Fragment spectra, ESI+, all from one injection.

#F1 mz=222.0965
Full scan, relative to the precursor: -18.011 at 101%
204.087 162 C8H14NO5+ (H2O lost)
200.943 59
186.076 139 C8H12NO4+ (2 H2O lost)
178.122 67
168.066 164 C8H10NO3+ (3 H2O lost)
144.065 469 C6H10NO3+ (C2H6O3 lost)
138.055 999 C7H8NO2+ (CH8O4 lost)
126.055 504 C6H8NO2+ (C2H8O4 lost)
98.121 61
98.061 122 C5H8NO+
96.045 69 C5H6NO+
84.045 200 C4H6NO+
71.063 50
56.944 52
Assignment: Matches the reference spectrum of N-acetylglucosamine. Formula C8H15NO6, ion [M+H]+, structure CC(O)=NC1C(O)OC(CO)C(O)C1O. Could also be N-Acetyl-D-Mannosamine (CC(=O)NC(C=O)C(O)C(O)C(O)CO). Compound class: Organic oxygen compounds > Organooxygen compounds. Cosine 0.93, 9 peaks. Eluted at 320 s. Collision energy 35.

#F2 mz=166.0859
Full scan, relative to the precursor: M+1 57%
166.086 29 C9H12NO2+ precursor
131.049 34 C9H7O+ (H2O + NH3 lost)
120.081 999 C8H10N+ (CH2O2 lost)
103.055 27 C8H7+ (CH5NO2 lost)
Assignment: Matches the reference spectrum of Phenylalanine. Formula C9H11NO2, ion [M+H]+, structure NC(Cc1ccccc1)C(=O)O. (Organic acids and derivatives / Carboxylic acids and derivatives). Eluted at 229 s. Collision energy 35.

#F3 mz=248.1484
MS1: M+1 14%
248.149 433 C11H22NO5+ precursor
189.075 200 C8H13O5+ (C3H9N lost)
167.107 24
145.049 68
144.101 52 C7H14NO2+
103.039 194 C4H7O3+
87.044 53
85.029 999 C4H5O2+
85.008 25
60.081 75 C3H10N+
Assignment: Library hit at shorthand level: CAR 4:0;O | C11H21NO5 | [M+H]+. Class: acylcarnitine. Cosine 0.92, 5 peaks. Eluted at 301 s. Collision energy 35.

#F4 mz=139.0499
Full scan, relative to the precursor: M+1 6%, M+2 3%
139.050 999 C6H7N2O2+ precursor
121.065 57
121.040 686 C6H5N2O+ (H2O lost)
112.040 403 C5H6NO2+ (HCN lost)
111.081 76
111.056 198 C5H7N2O+ (CO lost)
95.061 81 C5H7N2+ (CO2 lost)
93.070 49
86.864 53
56.966 108
Assignment: Ion C6H7N2O2+, likely [M+H]+ of C6H6N2O2; structure open. Eluted at 213 s. Collision energy 35.
Possible structures for C6H6N2O2 [M+H]+ (probability): 2-aminonicotinic acid, Nc1ncccc1C(=O)O 25%; 5H-1,3-diazepine-6-carboxylic acid, O=C(O)C1=CN=CN=CC1 5%; something else 70%

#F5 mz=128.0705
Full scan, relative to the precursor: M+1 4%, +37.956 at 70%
112.076 548
101.060 999 C5H9O2+ (HCN lost)
85.066 181 C5H9O+ (HNCO lost)
85.029 526 C4H5O2+ (C2H5N lost)
84.081 227 C5H10N+ (CO2 lost)
84.045 453 C4H6NO+ (C2H4O lost)
Assignment: Ion formula probably C6H10NO2+. Eluted at 242 s. Collision energy 35.

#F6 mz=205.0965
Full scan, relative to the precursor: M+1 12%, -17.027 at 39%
188.070 999 C11H10NO2+ (NH3 lost)
170.060 56 C11H8NO+ (H2O + NH3 lost)
159.091 107 C10H11N2+ (CH2O2 lost)
149.023 63
146.060 966 C9H8NO+ (C2H5NO lost)
144.081 148 C10H10N+ (CH3NO2 lost)
132.082 43 C9H10N+ (C2H3NO2 lost)
128.034 95
118.065 49 C8H8N+ (C3H5NO2 lost)
88.040 20
86.033 44
85.029 125
Assignment: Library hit: Tryptophan; C11H12N2O2; [M+H]+; NC(Cc1c[nH]c2ccccc12)C(=O)O. Could also be O=C(O)CNCc1c[nH]c2ccccc12. Compound class: Organoheterocyclic compounds > Indoles and derivatives. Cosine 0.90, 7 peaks. Eluted at 324 s. Collision energy 35.

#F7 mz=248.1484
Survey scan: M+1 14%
248.149 426 C11H22NO5+ precursor
189.076 189 C8H13O5+ (C3H9N lost)
145.049 71
144.102 56 C7H14NO2+
125.090 24
124.087 37
103.039 198 C4H7O3+
87.044 44
85.049 22
85.029 999 C4H5O2+
60.081 77 C3H10N+
Assignment: C11H21NO5, seen as [M+H]+: CAR 4:0;O. (acylcarnitine). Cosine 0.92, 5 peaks. Eluted at 279 s. Collision energy 35.

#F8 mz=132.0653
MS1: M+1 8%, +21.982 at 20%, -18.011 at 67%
132.066 120 C5H10NO3+ precursor
114.055 396 C5H8NO2+ (H2O lost)
102.055 25
90.055 999 C3H8NO2+ (C2H2O lost)
88.040 148 C3H6NO2+ (C2H4O lost)
86.097 119
86.060 341 C4H8NO+ (CH2O2 lost)
77.071 25
72.045 284 C3H6NO+ (C2H4O2 lost)
59.014 21
58.066 45 C3H8N+ (C2H2O3 lost)
Assignment: Ion C5H10NO3+, likely [M+H]+ of C5H9NO3; structure open. Likely class: Carboxylic acids and derivatives. Eluted at 233 s. Collision energy 35.
Possible structures for C5H9NO3 [M+H]+ (probability): N-Acetyl-beta-alanine, CC(=O)NCCC(=O)O 43%; N-acetylalanine, CC(=O)NC(C)C(=O)O 14%; something else 43%

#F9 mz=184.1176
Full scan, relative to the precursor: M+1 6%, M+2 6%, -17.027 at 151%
167.091 547 C6H15O5+ (NH3 lost)
149.081 196 C6H13O4+ (H2O + NH3 lost)
131.070 254 C6H11O3+ (2 H2O + NH3 lost)
119.070 324 C5H11O3+ (CH7NO2 lost)
105.055 21
101.060 129 C5H9O2+ (CH9NO3 lost)
93.055 395 C3H9O3+ (C3H9NO2 lost)
87.045 126 C4H7O2+ (C2H11NO3 lost)
75.045 999 C3H7O2+
57.034 258 C3H5O+
Assignment: Ion C6H18NO5+, likely [M+NH4]+ of C6H14O5; structure open. Likely class: Glycerolipids. Eluted at 264 s. Collision energy 35.
Possible structures for C6H14O5 [M+NH4]+ (probability): Diglycerol, OCC(O)COCC(O)CO 48%; something else 52%

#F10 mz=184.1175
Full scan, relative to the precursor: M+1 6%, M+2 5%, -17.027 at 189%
167.091 508 C6H15O5+ (NH3 lost)
149.081 180 C6H13O4+ (H2O + NH3 lost)
131.070 267 C6H11O3+ (2 H2O + NH3 lost)
119.070 312 C5H11O3+ (CH7NO2 lost)
105.055 23
101.060 108 C5H9O2+ (CH9NO3 lost)
93.055 370 C3H9O3+ (C3H9NO2 lost)
87.044 100 C4H7O2+ (C2H11NO3 lost)
75.045 999 C3H7O2+
57.034 275 C3H5O+
Assignment: Ion C6H18NO5+, likely [M+NH4]+ of C6H14O5; structure open. Likely class: Glycerolipids. Eluted at 242 s. Collision energy 35.
Possible structures for C6H14O5 [M+NH4]+ (probability): Diglycerol, OCC(O)COCC(O)CO 48%; something else 52%

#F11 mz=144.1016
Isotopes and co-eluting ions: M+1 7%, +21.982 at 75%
144.102 999 C7H14NO2+ precursor
98.060 9 C5H8NO+ (C2H6O lost)
84.081 10 C5H10N+ (C2H4O2 lost)
58.066 7 C3H8N+ (C4H6O2 lost)
Assignment: Ion formula C7H14NO2+; adduct and structure open. Eluted at 273 s. Collision energy 35.

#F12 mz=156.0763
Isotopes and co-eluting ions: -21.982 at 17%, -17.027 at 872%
156.077 271 C6H10N3O2+ precursor
110.071 999 C5H8N3+ histidine immonium
95.061 100 C5H7N2+ (CH3NO2 lost)
Assignment: [M+H]+ of C6H9N3O2: histidine, NC(Cc1c[nH]cn1)C(=O)O. Likely class: Carboxylic acids and derivatives. Eluted at 314 s. Collision energy 35.
Possible structures for C6H9N3O2 [M+H]+ (probability): histidine, NC(Cc1c[nH]cn1)C(=O)O 95%; something else 5%

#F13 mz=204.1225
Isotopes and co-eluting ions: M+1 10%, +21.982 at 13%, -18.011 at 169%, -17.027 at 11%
187.096 57 C9H15O4+ (NH3 lost)
186.112 50 C9H16NO3+ (H2O lost)
169.086 65 C9H13O3+ (H2O + NH3 lost)
168.102 279 C9H14NO2+ (2 H2O lost)
159.101 78 C8H15O3+ (CH3NO lost)
158.118 61 C8H16NO2+ (CH2O2 lost)
151.075 999 C9H11O2+ (2 H2O + NH3 lost)
141.091 82 C8H13O2+ (CH5NO2 lost)
140.107 40 C8H14NO+ (CH2O2 + H2O lost)
133.065 47 C9H9O+ (H9NO3 lost)
123.080 539 C8H11O+ (CH7NO3 lost)
105.070 127 C8H9+ (CH9NO4 lost)
95.086 100 C7H11+
90.055 53 C3H8NO2+
Assignment: Ion formula C9H18NO4+; adduct and structure open. Eluted at 220 s. Collision energy 35.

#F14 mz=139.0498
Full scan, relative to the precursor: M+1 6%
139.050 999 C6H7N2O2+ precursor
121.040 184 C6H5N2O+ (H2O lost)
112.039 430 C5H6NO2+ (HCN lost)
111.056 94 C5H7N2O+ (CO lost)
95.061 77 C5H7N2+ (CO2 lost)
73.042 31
64.903 29
56.966 125
Assignment: Ion C6H7N2O2+, likely [M+H]+ of C6H6N2O2; structure open. Eluted at 236 s. Collision energy 35.
Possible structures for C6H6N2O2 [M+H]+ (probability): 2-aminonicotinic acid, Nc1ncccc1C(=O)O 25%; 5H-1,3-diazepine-6-carboxylic acid, O=C(O)C1=CN=CN=CC1 5%; something else 70%

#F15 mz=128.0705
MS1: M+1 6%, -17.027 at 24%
113.060 48
112.076 85
101.060 102 C5H9O2+ (HCN lost)
88.076 44
85.085 40
84.081 114 C5H10N+ (CO2 lost)
84.045 999 C4H6NO+ (C2H4O lost)
84.024 33
Assignment: Ion formula C6H10NO2+; adduct and structure open. Eluted at 264 s. Collision energy 35.

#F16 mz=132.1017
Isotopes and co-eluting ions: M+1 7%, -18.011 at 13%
132.102 54 C6H14NO2+ precursor
114.055 55
90.055 64 C3H8NO2+ (C3H6 lost)
86.097 999 C5H12N+ (CH2O2 lost)
86.076 22
86.060 27
72.045 35
Assignment: Ion C6H14NO2+, likely [M+H]+ of C6H13NO2; structure open. Likely class: Carboxylic acids and derivatives. Eluted at 245 s. Collision energy 35.
Possible structures for C6H13NO2 [M+H]+ (probability): Leucine, CC(C)CC(N)C(=O)O 27%; Isoleucine, CCC(C)C(N)C(=O)O 6%; something else 67%

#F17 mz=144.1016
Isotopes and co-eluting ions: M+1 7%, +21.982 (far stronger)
128.070 639 C6H10NO2+ (CH4 lost)
112.113 164
111.045 253
101.061 108 C5H9O2+ (C2H5N lost)
100.113 270 C6H14N+ (CO2 lost)
100.076 999 C5H10NO+ (C2H4O lost)
100.070 190
100.022 210
86.097 306 C5H12N+ (C2H2O2 lost)
86.061 343 C4H8NO+ (C3H6O lost)
86.036 130
72.081 489 C4H10N+ (C3H4O2 lost)
56.959 99
55.924 92
Assignment: Ion formula C7H14NO2+; adduct and structure open. Eluted at 248 s. Collision energy 35.

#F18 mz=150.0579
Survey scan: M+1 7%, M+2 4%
150.058 144 C5H12NO2S+ precursor
133.032 769 C5H9O2S+ (NH3 lost)
104.053 999 C4H10NS+ (CH2O2 lost)
102.055 238 C4H8NO2+ (CH4S lost)
87.027 57 C4H7S+ (CH5NO2 lost)
74.061 49 C3H8NO+ (C2H4OS lost)
74.024 29 C2H4NO2+ (C3H8S lost)
61.011 162 C2H5S+ (C3H7NO2 lost)
56.050 230 C3H6N+ (C2H6O2S lost)
Assignment: [M+H]+ of Methionine (C5H11NO2S); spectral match. CSCCC(N)C(=O)O. (Carboxylic acids and derivatives). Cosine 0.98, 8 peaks. Eluted at 298 s. Collision energy 35.

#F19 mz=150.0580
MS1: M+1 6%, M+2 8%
150.058 168 C5H12NO2S+ precursor
133.032 796 C5H9O2S+ (NH3 lost)
104.080 21
104.053 999 C4H10NS+ (CH2O2 lost)
102.055 283 C4H8NO2+ (CH4S lost)
87.027 64 C4H7S+ (CH5NO2 lost)
85.029 25 C4H5O2+ (CH7NS lost)
74.061 56 C3H8NO+ (C2H4OS lost)
74.024 28 C2H4NO2+ (C3H8S lost)
61.011 169 C2H5S+ (C3H7NO2 lost)
56.050 248 C3H6N+ (C2H6O2S lost)
Assignment: [M+H]+, C5H11NO2S, C(N)(CCSC)C(=O)O, Methionine [level 2]. Class: Organic acids and derivatives / Carboxylic acids and derivatives. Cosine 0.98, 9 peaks. Eluted at 276 s. Collision energy 35.

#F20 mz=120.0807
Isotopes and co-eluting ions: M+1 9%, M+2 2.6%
120.081 999 C8H10N+ precursor
111.900 8
103.055 181 C8H7+ (NH3 lost)
102.091 10
102.055 11
93.070 45 C7H9+ (HCN lost)
91.055 20 C7H7+ (CH3N lost)
74.967 8
74.061 45
72.053 15
71.050 10
69.902 8
Assignment: Ion formula C8H10N+; adduct and structure open. Eluted at 258 s. Collision energy 35.

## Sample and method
Organism or sample type: Mus musculus
Acquired on: Thermo Q Exactive Orbitrap
Treatment: 13C-glucose infusion of dam for 3 hours
Material: fetal heart
Time: embryonic day 10
Genotype: Akita diabetic dam
Health: diabetic pregnancy (hyperglycemic)
Project: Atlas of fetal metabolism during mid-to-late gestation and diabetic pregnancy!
